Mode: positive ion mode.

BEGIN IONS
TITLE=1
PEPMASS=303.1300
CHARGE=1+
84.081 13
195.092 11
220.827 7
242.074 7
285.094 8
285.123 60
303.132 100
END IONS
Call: No annotation. Observed at 2.2 min.

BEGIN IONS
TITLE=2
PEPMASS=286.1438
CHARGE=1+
55.055 7 C4H7+
77.084 3
84.081 4 C5H10N+
91.908 3
101.060 18 C5H9O2+ loss of C12H11NO
139.001 3
146.951 3
186.091 61 C12H12NO+ loss of C5H8O2
187.094 4
197.848 3
236.064 4
245.111 3
250.006 3
286.144 100 C17H20NO3+ precursor
END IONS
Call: Ion formula C17H20NO3+; adduct and structure open. Observed at 2.2 min.

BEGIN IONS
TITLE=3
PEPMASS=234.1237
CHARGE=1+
72.081 4 C4H10N+ loss of C8H6N2O2
106.887 4
120.081 6 C8H10N+ loss of C4H6N2O2
184.990 4
216.114 39 C12H14N3O+ loss of H2O
234.124 100 C12H16N3O2+ precursor
END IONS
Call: Ion C12H16N3O2+, likely [M+H]+ of C12H15N3O2; structure open. Observed at 2.3 min.

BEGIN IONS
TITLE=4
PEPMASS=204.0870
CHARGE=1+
60.045 12 C2H6NO+ loss of C6H8O4
71.917 5
84.045 58 C4H6NO+ loss of C4H8O4
91.074 5
96.044 10 C5H6NO+ loss of C3H8O4
98.060 8 C5H8NO+ loss of C3H6O4
126.055 100 C6H8NO2+ loss of C2H6O3
138.055 75 C7H8NO2+ loss of CH6O3
144.065 57 C6H10NO3+ loss of C2H4O2
159.117 7
165.033 5
168.065 8 C8H10NO3+ loss of 2 H2O
176.108 6
186.075 6 C8H12NO4+ loss of H2O
193.099 6
END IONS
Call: [M+H-H2O]+ of N-acetylglucosamine (C8H15NO6); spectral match. C(O)C1OC(O)C(NC(C)=O)C(O)C1O The isomer N-Acetyl-D-Mannosamine (CC(=O)NC(C=O)C(O)C(O)C(O)CO) fits about as well. Observed at 2.3 min.

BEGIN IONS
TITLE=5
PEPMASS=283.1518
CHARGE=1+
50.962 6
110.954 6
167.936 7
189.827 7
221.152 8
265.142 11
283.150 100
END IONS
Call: Not annotated. Observed at 2.4 min.

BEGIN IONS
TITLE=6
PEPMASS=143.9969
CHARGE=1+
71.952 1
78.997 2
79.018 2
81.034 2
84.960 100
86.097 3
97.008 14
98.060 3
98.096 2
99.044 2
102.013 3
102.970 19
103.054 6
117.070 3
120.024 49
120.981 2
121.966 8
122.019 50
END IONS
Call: Unassigned. Observed at 2.5 min.

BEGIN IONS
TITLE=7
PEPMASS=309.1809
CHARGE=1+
84.081 4 C5H10N+
86.096 4 C5H12N+
96.044 5 C5H6NO+
101.060 5 C5H9O2+
140.842 3
176.945 3
209.128 25 C11H17N2O2+ loss of C5H8O2
309.180 100 C16H25N2O4+ precursor
END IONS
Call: Ion formula C16H25N2O4+; adduct and structure open. Observed at 2.5 min.

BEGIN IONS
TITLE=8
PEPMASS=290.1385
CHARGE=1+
82.065 4 C5H8N+
100.076 2 C5H10NO+ loss of C11H10O3
103.084 2
105.033 17 C7H5O+ benzoyl
105.078 1
119.049 2 C8H7O+ loss of C8H13NO3
124.112 3 C8H14N+ loss of C8H6O4
150.092 2 C9H12NO+ loss of C7H8O3
168.102 100 C9H14NO2+ (piece *C1CC2CCC(C1C(=O)O)N2C)
169.105 2
272.129 3 C16H18NO3+ loss of H2O
290.139 68 C16H20NO4+ precursor
END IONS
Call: C16H19NO4, seen as [M+H]+. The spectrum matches Benzoylecgonine, c1ccccc1C(=O)OC1CC2CCC(C1C(=O)O)N2C (MSI level 2). Observed at 2.5 min.

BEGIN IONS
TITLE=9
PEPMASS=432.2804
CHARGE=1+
70.065 28
72.081 10
84.081 8
86.064 5
86.096 29
89.060 100 C4H9O2+
132.171 5
133.086 66 C6H13O3+
141.102 7
142.863 5
177.113 6 C8H17O4+
197.046 5
415.251 10
END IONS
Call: Ion formula C18H42NO10+; adduct and structure open. Observed at 2.6 min.

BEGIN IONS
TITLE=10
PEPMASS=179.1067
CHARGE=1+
56.965 60
58.065 8
80.050 29
97.991 32
101.060 11 C5H9O2+ loss of C6H6
105.070 11 C8H9+ loss of C3H6O2
107.085 54 C8H11+ loss of C3H4O2
116.002 31
119.049 36 C8H7O+ loss of C3H8O
133.101 100 C10H13+ loss of CH2O2
134.012 11
134.096 8
137.060 83 C8H9O2+ loss of C3H6
155.974 14
156.969 8
161.096 29 C11H13O+ loss of H2O
167.892 8
179.107 38 C11H15O2+ precursor
END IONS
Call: Ion formula C11H15O2+; adduct and structure open. Observed at 2.6 min.
Ranked candidates: 21% Loliolide, CC1(C)CC(O)CC2(C)OC(=O)C=C12 as [M+H-H2O]+ | 4% 4a,7-dimethyl-6,8a-dihydro-5H-chromen-2-one, CC1=CC2OC(=O)C=CC2(C)CC1 as [M+H]+ | 3% 9,9-dimethyl-5-oxatricyclo[6.1.1.02,6]dec-2-en-4-one, CC1(C)C2CC3OC(=O)C=C3C1C2 as [M+H]+ | 72% not listed

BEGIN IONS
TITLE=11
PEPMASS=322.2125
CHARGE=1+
56.050 2
58.066 2
84.081 100 C5H10N+
85.084 2
86.096 3
95.936 2
102.091 14 C5H12NO+
132.081 4 C9H10N+ loss of C8H18N2O3
165.101 2
176.071 46 C10H10NO2+ loss of C7H18N2O
185.164 12 C10H21N2O+ loss of C7H7NO2
222.154 2
272.789 2
277.154 22 C15H21N2O3+ loss of C2H7N
322.212 23 C17H28N3O3+ precursor
END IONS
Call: Formula C17H27N3O3 ([M+H]+), rings plus double bonds: 6. No structure assigned. Observed at 2.7 min.

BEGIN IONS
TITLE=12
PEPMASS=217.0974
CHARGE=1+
70.065 9 C4H8N+ loss of C8H5NO2
148.076 20 C9H10NO+ loss of C3H3NO
172.076 2
174.079 4
175.087 100 C10H11N2O+ loss of C2H2O
176.071 9 C10H10NO2+ loss of C2H3N
176.090 3
217.097 17 C12H13N2O2+ precursor
END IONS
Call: Ion formula probably C12H13N2O2+. Another ion of the same compound would help confirm this. Observed at 2.8 min.

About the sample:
Species: Rattus
Mass spectrometer: Q Exactive
Preparation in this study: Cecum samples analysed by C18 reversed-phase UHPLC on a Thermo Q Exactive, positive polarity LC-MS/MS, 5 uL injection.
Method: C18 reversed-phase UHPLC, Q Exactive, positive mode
Material: cecum
Title: SEED - Rat Cecum
Keywords: SEED, CMI, rat, cecum
MassIVE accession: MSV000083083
